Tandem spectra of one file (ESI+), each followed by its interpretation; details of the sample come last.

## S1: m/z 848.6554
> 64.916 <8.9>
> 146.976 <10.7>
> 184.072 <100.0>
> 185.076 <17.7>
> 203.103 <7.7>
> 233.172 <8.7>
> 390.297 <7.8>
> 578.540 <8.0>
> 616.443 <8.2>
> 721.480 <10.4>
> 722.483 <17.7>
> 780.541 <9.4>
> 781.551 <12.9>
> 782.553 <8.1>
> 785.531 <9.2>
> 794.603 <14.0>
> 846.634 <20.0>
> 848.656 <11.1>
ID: Lipid: PC O-42:6 (C50H90NO7P, [M+H]+). Elutes at 525 s.
Peak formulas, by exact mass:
- 794.603: C46H85NO7P+ loss of C4H6
- 848.656: C50H91NO7P+ (precursor)

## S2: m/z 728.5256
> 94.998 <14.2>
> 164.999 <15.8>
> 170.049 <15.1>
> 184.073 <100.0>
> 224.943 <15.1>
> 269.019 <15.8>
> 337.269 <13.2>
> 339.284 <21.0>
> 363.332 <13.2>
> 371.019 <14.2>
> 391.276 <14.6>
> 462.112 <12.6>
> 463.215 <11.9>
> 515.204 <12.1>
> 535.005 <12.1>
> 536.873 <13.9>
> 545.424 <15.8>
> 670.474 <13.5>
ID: [M+H]+ of PC 32:3, C40H74NO8P (rule-based lipid annotation). Sum composition; the individual chains are not resolved. Elutes at 402 s.
Peak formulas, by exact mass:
- 94.998: CH3O5+

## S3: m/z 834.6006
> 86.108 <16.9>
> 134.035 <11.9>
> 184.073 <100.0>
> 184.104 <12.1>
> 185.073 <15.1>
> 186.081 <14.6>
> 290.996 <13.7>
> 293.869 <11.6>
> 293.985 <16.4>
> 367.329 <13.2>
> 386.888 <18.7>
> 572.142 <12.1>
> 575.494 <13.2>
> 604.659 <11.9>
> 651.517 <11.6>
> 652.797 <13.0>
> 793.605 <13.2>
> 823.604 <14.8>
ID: Lipid: PC 40:6 (C48H84NO8P, [M+H]+). Only the total of carbons and double bonds is known. Elutes at 484 s.

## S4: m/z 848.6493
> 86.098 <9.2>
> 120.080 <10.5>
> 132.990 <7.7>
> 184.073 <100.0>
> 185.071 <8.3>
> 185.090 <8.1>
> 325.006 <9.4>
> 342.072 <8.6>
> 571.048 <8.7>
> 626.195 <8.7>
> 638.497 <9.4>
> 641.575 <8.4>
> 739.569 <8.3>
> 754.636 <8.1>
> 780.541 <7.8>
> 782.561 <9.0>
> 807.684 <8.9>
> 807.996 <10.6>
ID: ether phosphatidylcholine; PC O-42:6; C50H90NO7P; [M+H]+. Sum composition; the individual chains are not resolved. Elutes at 492 s.
Peak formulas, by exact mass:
- 120.080: C8H10N+
- 342.072: C14H17NO7P+
- 739.569: C43H80O7P+

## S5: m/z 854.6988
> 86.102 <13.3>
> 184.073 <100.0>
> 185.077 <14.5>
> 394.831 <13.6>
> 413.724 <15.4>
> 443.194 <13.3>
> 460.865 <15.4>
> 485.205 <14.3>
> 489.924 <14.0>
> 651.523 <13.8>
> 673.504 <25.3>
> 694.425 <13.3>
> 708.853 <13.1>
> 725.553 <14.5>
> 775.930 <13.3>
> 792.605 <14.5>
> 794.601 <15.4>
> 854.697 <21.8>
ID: Lipid: PC O-42:3 (C50H96NO7P, [M+H]+). Elutes at 480 s.

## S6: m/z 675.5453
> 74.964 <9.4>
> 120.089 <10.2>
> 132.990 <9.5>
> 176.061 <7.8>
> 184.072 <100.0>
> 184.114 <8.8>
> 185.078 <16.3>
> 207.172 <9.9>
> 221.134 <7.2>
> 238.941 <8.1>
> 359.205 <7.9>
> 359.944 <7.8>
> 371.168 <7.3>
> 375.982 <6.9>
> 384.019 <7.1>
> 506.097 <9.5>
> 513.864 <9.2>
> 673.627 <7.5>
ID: Lipid: SM 32:1;O2 (C37H75N2O6P, [M+H]+). Elutes at 428 s.

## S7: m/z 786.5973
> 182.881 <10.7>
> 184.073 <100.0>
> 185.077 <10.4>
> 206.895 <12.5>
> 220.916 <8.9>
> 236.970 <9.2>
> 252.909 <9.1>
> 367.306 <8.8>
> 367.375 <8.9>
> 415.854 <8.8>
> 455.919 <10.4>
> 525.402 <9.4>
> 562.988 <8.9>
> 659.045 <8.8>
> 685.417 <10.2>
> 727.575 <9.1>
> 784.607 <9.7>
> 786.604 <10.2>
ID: phosphatidylcholine; PC 36:2; C44H84NO8P; [M+H]+. Elutes at 419 s.

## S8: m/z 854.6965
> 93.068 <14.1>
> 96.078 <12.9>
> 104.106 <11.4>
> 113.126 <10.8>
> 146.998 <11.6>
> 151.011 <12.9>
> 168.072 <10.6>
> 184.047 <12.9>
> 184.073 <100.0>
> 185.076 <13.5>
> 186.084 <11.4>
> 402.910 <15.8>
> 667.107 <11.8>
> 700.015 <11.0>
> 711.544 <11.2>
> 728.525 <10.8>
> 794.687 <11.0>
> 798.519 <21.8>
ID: Level 3: PC O-42:3 | C50H96NO7P | [M+H]+. Elutes at 482 s.

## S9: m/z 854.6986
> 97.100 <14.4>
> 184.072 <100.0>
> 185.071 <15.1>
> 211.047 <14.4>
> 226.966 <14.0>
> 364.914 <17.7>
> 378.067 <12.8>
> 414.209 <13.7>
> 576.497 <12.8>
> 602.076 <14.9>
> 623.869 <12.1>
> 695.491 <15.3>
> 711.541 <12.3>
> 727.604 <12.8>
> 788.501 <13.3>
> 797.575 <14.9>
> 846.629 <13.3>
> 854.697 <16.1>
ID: Lipid: PC O-42:3 (C50H96NO7P, [M+H]+). Elutes at 469 s.
Peak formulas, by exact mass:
- 576.497: C36H66NO4+
- 727.604: C43H84O6P+
- 854.697: C50H97NO7P+ (precursor)

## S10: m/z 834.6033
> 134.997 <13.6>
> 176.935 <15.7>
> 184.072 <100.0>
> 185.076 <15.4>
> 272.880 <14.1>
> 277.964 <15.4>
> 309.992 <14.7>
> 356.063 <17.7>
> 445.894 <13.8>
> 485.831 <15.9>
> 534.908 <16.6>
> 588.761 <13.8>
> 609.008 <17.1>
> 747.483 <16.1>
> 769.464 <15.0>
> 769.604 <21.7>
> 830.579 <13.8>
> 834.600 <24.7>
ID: [M+H]+ of PC 40:6, C48H84NO8P (rule-based lipid annotation). Elutes at 479 s.

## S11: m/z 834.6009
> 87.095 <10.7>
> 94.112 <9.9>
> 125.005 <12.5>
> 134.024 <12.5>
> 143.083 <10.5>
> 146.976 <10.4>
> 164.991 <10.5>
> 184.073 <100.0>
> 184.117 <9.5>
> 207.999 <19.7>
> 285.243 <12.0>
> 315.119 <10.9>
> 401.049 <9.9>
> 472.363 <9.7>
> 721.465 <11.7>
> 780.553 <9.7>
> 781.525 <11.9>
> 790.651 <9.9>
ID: Level 3: PC 40:6 | C48H84NO8P | [M+H]+. Elutes at 506 s.
Peak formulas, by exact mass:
- 134.024: C7H4NO2+
- 207.999: C5H7NO6P+
- 285.243: C17H33O3+
- 315.119: C11H24O8P+
- 721.465: C40H68NO8P+•
- 780.553: C44H79NO8P+ loss of C4H6

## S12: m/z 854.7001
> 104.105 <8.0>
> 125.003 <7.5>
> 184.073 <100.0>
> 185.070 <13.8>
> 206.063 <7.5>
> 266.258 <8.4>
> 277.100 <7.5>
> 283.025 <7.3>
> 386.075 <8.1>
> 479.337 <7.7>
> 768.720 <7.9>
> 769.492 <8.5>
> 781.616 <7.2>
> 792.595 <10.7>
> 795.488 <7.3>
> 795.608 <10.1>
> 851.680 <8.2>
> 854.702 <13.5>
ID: Lipid: PC O-42:3 (C50H96NO7P, [M+H]+). Elutes at 514 s.
Peak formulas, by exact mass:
- 781.616: C46H86O7P+ loss of C4H11N
- 854.702: C50H97NO7P+ (precursor)

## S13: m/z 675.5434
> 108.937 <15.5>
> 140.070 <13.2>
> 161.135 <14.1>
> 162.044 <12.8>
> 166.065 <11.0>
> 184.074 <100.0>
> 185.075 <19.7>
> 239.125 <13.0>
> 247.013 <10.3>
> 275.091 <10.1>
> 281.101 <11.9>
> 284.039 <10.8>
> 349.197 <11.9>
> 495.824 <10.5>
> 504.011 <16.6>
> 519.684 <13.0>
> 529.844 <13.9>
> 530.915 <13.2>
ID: Fragments are those of a sphingomyelin. Mass fits SM 32:1;O2, C37H75N2O6P, as [M+H]+. Elutes at 433 s.
Peak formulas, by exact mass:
- 140.070: C7H10NO2+
- 166.065: C12H8N+

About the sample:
Acquired on: maXis
This injection: method: C18 reversed-phase, positive ESI, maXis qTOF; run type: blank
Title: Cross Sectional CF Sputum Samples
